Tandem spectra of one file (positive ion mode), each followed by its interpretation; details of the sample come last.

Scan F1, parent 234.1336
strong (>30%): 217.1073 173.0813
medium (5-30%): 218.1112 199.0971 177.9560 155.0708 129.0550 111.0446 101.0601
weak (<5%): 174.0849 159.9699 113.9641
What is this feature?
The ion is C10H20NO5+. Estimated probability 1.00. RT 1018 s. CE 30.
Peak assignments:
- 101.0601 C5H9O2+
- 111.0446 C6H7O2+
- 129.0550 C6H9O3+
- 155.0708 C8H11O3+ (loss of C2H9NO2)
- 173.0813 C8H13O4+ (loss of C2H7NO)
- 199.0971 C10H15O4+ (loss of H2O + NH3)
- 217.1073 C10H17O5+ (loss of NH3)

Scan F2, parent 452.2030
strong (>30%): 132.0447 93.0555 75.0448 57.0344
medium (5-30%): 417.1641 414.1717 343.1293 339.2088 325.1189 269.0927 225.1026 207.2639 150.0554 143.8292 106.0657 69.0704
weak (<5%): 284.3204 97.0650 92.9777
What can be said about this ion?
Likely formula C21H26N2O8 ([M+NH4]+, ion C21H30N3O8+). Class: Benzene and substituted derivatives. Estimated probability 0.94. RT 1025 s. CE 30.
Structure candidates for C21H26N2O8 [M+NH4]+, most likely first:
- O=C(Nc1ccc(Cc2ccc(NC(=O)OCC(O)CO)cc2)cc1)OCC(O)CO (in silico) (0.21)
- O=C(Nc1ccc(Cc2ccc(NC(=O)OC(CO)CO)cc2)cc1)OC(CO)CO (0.06)
- none of these (0.73)
Peak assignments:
- 57.0344 C3H5O+
- 69.0704 C5H9+
- 75.0448 C3H7O2+
- 93.0555 C3H9O3+
- 97.0650 C6H9O+
- 106.0657 C7H8N+
- 132.0447 C8H6NO+
- 150.0554 C8H8NO2+
- 225.1026 C14H13N2O+
- 325.1189 C18H17N2O4+
- 343.1293 C18H19N2O5+

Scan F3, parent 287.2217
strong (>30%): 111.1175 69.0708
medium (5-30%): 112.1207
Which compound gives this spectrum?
C16H30O4, seen as [M+H]+; assigned to 2,2,4-Trimethyl-1,3-pentadienol diisobutyrate, CC(C)C(=O)OCC(C)(C)C(OC(=O)C(C)C)C(C)C. Estimated probability 0.93. RT 1034 s. CE 30.
Structure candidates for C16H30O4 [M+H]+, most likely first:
- 2,2,4-Trimethyl-1,3-pentadienol diisobutyrate, CC(C)C(=O)OCC(C)(C)C(OC(=O)C(C)C)C(C)C (0.93)
- none of these (0.07)
Peak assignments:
- 69.0708 C5H9+
- 111.1175 C8H15+

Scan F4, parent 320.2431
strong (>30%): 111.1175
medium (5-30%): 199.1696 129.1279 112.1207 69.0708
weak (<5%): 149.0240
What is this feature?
Likely formula C16H30O5 ([M+NH4]+, ion C16H34NO5+). Estimated probability 0.96. RT 1036 s. CE 30.
Peak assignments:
- 69.0708 C5H9+
- 111.1175 C8H15+
- 129.1279 C8H17O+
- 199.1696 C12H23O2+

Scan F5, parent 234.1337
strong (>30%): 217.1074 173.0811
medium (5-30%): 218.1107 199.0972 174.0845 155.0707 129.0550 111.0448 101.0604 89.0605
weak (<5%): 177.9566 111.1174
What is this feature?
The ion is C10H20NO5+. Estimated probability 1.00. RT 1036 s. CE 30.
Peak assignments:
- 89.0605 C4H9O2+
- 101.0604 C5H9O2+
- 111.0448 C6H7O2+
- 111.1174 C8H15+
- 129.0550 C6H9O3+
- 155.0707 C8H11O3+ (loss of C2H9NO2)
- 173.0811 C8H13O4+ (loss of C2H7NO)
- 199.0972 C10H15O4+ (loss of H2O + NH3)
- 217.1074 C10H17O5+ (loss of NH3)

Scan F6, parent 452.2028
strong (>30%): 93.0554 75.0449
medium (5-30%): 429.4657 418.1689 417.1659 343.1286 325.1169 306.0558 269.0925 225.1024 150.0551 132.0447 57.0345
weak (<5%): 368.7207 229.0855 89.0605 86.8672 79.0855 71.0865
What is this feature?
Likely formula C21H26N2O8 ([M+NH4]+, ion C21H30N3O8+). Estimated probability 0.93. RT 1042 s. CE 30.
Structure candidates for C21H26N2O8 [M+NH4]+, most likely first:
- O=C(Nc1ccc(Cc2ccc(NC(=O)OCC(O)CO)cc2)cc1)OCC(O)CO (in silico) (0.21)
- O=C(Nc1ccc(Cc2ccc(NC(=O)OC(CO)CO)cc2)cc1)OC(CO)CO (0.06)
- none of these (0.73)
Peak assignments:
- 57.0345 C3H5O+
- 71.0865 C5H11+
- 75.0449 C3H7O2+
- 89.0605 C4H9O2+
- 93.0554 C3H9O3+
- 132.0447 C8H6NO+
- 150.0551 C8H8NO2+
- 225.1024 C14H13N2O+
- 417.1659 C21H25N2O7+ (loss of H2O + NH3)

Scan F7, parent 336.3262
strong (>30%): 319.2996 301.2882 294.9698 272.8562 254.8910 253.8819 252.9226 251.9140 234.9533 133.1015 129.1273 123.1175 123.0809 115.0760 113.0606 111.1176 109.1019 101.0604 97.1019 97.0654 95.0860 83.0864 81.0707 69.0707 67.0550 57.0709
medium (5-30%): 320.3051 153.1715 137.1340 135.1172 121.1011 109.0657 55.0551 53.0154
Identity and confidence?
The ion is C22H42NO+. Estimated probability 0.94. RT 1045 s. CE 30.
Peak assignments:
- 55.0551 C4H7+
- 57.0709 C4H9+
- 67.0550 C5H7+
- 69.0707 C5H9+
- 81.0707 C6H9+
- 83.0864 C6H11+
- 95.0860 C7H11+
- 97.0654 C6H9O+
- 97.1019 C7H13+
- 109.0657 C7H9O+
- 109.1019 C8H13+
- 111.1176 C8H15+
- 121.1011 C9H13+
- 123.0809 C8H11O+
- 123.1175 C9H15+
- 129.1273 C8H17O+
- 133.1015 C10H13+
- 135.1172 C10H15+
- 319.2996 C22H39O+ (loss of NH3)

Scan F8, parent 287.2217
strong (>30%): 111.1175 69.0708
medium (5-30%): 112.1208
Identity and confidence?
C16H30O4, seen as [M+H]+; assigned to 2,2,4-Trimethyl-1,3-pentadienol diisobutyrate, CC(C)C(=O)OCC(C)(C)C(OC(=O)C(C)C)C(C)C. Estimated probability 0.93. RT 1050 s. CE 30.
Structure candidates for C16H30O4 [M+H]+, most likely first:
- 2,2,4-Trimethyl-1,3-pentadienol diisobutyrate, CC(C)C(=O)OCC(C)(C)C(OC(=O)C(C)C)C(C)C (0.93)
- none of these (0.07)
Peak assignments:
- 69.0708 C5H9+
- 111.1175 C8H15+

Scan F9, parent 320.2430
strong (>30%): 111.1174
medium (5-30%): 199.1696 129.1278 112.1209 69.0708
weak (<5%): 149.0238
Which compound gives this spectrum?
Likely formula C16H30O5 ([M+NH4]+, ion C16H34NO5+). Estimated probability 0.95. RT 1054 s. CE 30.
Peak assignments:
- 69.0708 C5H9+
- 111.1174 C8H15+
- 129.1278 C8H17O+
- 199.1696 C12H23O2+

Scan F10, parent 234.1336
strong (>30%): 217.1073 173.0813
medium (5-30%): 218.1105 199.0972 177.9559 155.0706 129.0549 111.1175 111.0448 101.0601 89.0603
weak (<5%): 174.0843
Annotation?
The ion is C10H20NO5+. Estimated probability 1.00. RT 1055 s. CE 30.
Peak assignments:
- 89.0603 C4H9O2+
- 101.0601 C5H9O2+
- 111.0448 C6H7O2+
- 111.1175 C8H15+
- 129.0549 C6H9O3+
- 155.0706 C8H11O3+ (loss of C2H9NO2)
- 173.0813 C8H13O4+ (loss of C2H7NO)
- 199.0972 C10H15O4+ (loss of H2O + NH3)
- 217.1073 C10H17O5+ (loss of NH3)

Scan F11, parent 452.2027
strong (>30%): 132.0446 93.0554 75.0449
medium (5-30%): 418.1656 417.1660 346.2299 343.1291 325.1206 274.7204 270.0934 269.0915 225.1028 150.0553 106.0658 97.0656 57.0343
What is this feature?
Likely formula C21H26N2O8 ([M+NH4]+, ion C21H30N3O8+). Estimated probability 0.95. RT 1060 s. CE 30.
Structure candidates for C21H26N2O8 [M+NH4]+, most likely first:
- O=C(Nc1ccc(Cc2ccc(NC(=O)OCC(O)CO)cc2)cc1)OCC(O)CO (in silico) (0.21)
- O=C(Nc1ccc(Cc2ccc(NC(=O)OC(CO)CO)cc2)cc1)OC(CO)CO (0.06)
- none of these (0.73)
Peak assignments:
- 57.0343 C3H5O+
- 75.0449 C3H7O2+
- 93.0554 C3H9O3+
- 97.0656 C6H9O+
- 106.0658 C7H8N+
- 132.0446 C8H6NO+
- 150.0553 C8H8NO2+
- 225.1028 C14H13N2O+
- 343.1291 C18H19N2O5+
- 417.1660 C21H25N2O7+ (loss of H2O + NH3)

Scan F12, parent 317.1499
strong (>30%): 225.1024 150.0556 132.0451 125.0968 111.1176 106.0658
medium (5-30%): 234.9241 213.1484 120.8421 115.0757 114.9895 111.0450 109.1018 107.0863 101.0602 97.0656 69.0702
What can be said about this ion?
The ion is best explained as C17H21N2O4+. RT 1062 s. CE 30.
Peak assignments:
- 69.0702 C5H9+
- 97.0656 C6H9O+
- 101.0602 C5H9O2+
- 106.0658 C7H8N+
- 107.0863 C8H11+
- 109.1018 C8H13+
- 111.0450 C6H7O2+
- 111.1176 C8H15+
- 115.0757 C6H11O2+
- 125.0968 C8H13O+
- 132.0451 C8H6NO+
- 150.0556 C8H8NO2+
- 225.1024 C14H13N2O+ (loss of C3H8O3)

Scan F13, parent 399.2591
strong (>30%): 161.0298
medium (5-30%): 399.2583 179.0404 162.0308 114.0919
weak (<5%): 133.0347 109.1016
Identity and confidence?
No annotation. RT 1066 s. CE 30.

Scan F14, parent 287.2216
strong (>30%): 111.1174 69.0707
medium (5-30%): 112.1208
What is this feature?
C16H30O4, seen as [M+H]+; assigned to 2,2,4-Trimethyl-1,3-pentadienol diisobutyrate, CC(C)C(=O)OCC(C)(C)C(OC(=O)C(C)C)C(C)C. Estimated probability 0.93. RT 1069 s. CE 30.
Structure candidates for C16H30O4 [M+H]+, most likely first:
- 2,2,4-Trimethyl-1,3-pentadienol diisobutyrate, CC(C)C(=O)OCC(C)(C)C(OC(=O)C(C)C)C(C)C (0.93)
- none of these (0.07)
Peak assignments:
- 69.0707 C5H9+
- 111.1174 C8H15+

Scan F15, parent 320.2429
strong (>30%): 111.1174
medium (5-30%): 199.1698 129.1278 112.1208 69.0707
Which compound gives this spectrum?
Likely formula C16H30O5 ([M+NH4]+, ion C16H34NO5+). Estimated probability 0.96. RT 1071 s. CE 30.
Peak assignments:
- 69.0707 C5H9+
- 111.1174 C8H15+
- 129.1278 C8H17O+
- 199.1698 C12H23O2+

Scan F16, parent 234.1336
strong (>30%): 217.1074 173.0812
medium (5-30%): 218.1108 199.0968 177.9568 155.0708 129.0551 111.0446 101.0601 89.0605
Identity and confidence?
The ion is C10H20NO5+. Estimated probability 1.00. RT 1075 s. CE 30.
Peak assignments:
- 89.0605 C4H9O2+
- 101.0601 C5H9O2+
- 111.0446 C6H7O2+
- 129.0551 C6H9O3+
- 155.0708 C8H11O3+ (loss of C2H9NO2)
- 173.0812 C8H13O4+ (loss of C2H7NO)
- 199.0968 C10H15O4+ (loss of H2O + NH3)
- 217.1074 C10H17O5+ (loss of NH3)

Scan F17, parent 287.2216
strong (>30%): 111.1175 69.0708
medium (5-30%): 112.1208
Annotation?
C16H30O4, seen as [M+H]+; assigned to 2,2,4-Trimethyl-1,3-pentadienol diisobutyrate, CC(C)C(=O)OCC(C)(C)C(OC(=O)C(C)C)C(C)C. Class: Carboxylic acids and derivatives. Estimated probability 0.93. RT 1087 s. CE 30.
Structure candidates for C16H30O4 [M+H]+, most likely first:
- 2,2,4-Trimethyl-1,3-pentadienol diisobutyrate, CC(C)C(=O)OCC(C)(C)C(OC(=O)C(C)C)C(C)C (0.93)
- none of these (0.07)
Peak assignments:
- 69.0708 C5H9+
- 111.1175 C8H15+

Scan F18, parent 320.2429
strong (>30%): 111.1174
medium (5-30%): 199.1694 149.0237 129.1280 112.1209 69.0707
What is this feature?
Likely formula C16H30O5 ([M+NH4]+, ion C16H34NO5+). Estimated probability 0.95. RT 1088 s. CE 30.
Peak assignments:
- 69.0707 C5H9+
- 111.1174 C8H15+
- 129.1280 C8H17O+
- 199.1694 C12H23O2+

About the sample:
Organism listed for the study: Reticulitermes speratus
Acquired on: Q Exactive
Sample metadata: organism: Reticulitermes speratus; tissue: King food; isolate: KF_MT552
Accession: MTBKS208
